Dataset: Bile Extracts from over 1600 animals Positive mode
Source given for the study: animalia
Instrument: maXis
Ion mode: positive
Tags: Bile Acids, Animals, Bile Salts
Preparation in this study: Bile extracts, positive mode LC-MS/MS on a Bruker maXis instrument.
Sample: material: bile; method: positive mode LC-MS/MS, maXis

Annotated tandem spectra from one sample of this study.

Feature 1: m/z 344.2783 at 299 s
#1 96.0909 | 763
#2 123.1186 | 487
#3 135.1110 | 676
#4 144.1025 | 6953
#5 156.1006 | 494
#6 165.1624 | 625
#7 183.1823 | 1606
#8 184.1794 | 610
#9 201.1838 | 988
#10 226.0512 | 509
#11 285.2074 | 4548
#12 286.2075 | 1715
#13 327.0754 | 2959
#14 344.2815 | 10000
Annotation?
Composition C19H38NO4+; not identified further. Class: Fatty Acyls.
Peak assignments: m/z 144.1025 C7H14NO2+; m/z 156.1006 C8H14NO2+; m/z 165.1624 C12H21+; m/z 201.1838 C12H25O2+; m/z 285.2074 C16H29O4+ (C3H9N lost); m/z 344.2815 C19H38NO4+ (precursor)

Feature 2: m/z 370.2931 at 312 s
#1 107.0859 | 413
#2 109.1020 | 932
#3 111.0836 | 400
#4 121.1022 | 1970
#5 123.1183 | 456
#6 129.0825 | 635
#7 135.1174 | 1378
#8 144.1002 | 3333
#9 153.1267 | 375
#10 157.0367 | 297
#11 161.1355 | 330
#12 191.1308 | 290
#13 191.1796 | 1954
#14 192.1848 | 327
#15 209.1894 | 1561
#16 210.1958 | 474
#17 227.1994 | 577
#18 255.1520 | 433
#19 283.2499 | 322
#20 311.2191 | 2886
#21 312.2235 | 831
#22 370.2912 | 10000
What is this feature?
Composition C21H40NO4+; not identified further. Class: Fatty Acyls.
Peak assignments: m/z 107.0859 C8H11+; m/z 109.1020 C8H13+; m/z 121.1022 C9H13+; m/z 135.1174 C10H15+; m/z 144.1002 C7H14NO2+; m/z 153.1267 C10H17O+; m/z 191.1796 C14H23+; m/z 209.1894 C14H25O+; m/z 227.1994 C14H27O2+; m/z 311.2191 C18H31O4+ (C3H9N lost); m/z 370.2912 C21H40NO4+ (precursor)

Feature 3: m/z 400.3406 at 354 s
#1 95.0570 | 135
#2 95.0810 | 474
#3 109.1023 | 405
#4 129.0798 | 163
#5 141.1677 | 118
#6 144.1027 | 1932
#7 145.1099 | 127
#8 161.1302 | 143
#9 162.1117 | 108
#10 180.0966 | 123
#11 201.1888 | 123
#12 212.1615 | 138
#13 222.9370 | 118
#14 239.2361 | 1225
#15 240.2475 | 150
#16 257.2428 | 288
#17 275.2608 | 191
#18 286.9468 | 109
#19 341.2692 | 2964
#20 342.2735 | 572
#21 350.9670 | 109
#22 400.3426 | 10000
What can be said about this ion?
Composition C23H46NO4+; not identified further. Class: Fatty Acyls.
Peak assignments: m/z 109.1023 C8H13+; m/z 144.1027 C7H14NO2+; m/z 239.2361 C16H31O+; m/z 341.2692 C20H37O4+ (C3H9N lost); m/z 400.3426 C23H46NO4+ (precursor)

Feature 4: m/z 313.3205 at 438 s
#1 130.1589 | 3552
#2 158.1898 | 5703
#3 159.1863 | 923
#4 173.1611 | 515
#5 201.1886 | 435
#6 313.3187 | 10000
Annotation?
Composition C19H41N2O+; not identified further.
Peak assignments: m/z 130.1589 C8H20N+; m/z 158.1898 C10H24N+; m/z 159.1863 C9H23N2+; m/z 313.3187 C19H41N2O+ (precursor)
Structure candidates for C19H40N2O [M+H]+, most likely first: 1-decyl-3-octylurea, CCCCCCCCCCNC(=O)NCCCCCCCC 11%; not listed 89%

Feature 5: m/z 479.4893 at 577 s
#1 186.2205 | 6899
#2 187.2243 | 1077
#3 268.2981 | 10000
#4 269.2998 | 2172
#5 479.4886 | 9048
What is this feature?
C31H63N2O+; most likely C31H62N2O as [M+H]+. No structure assigned.
Peak assignments: m/z 186.2205 C12H28N+; m/z 268.2981 C18H38N+; m/z 479.4886 C31H63N2O+ (precursor)
Structure candidates for C31H62N2O [M+H]+, most likely first: CCCCCCCCC=CCCCCCCCCNC(=O)NCCCCCCCCCCCC (in silico) 18%; not listed 82%
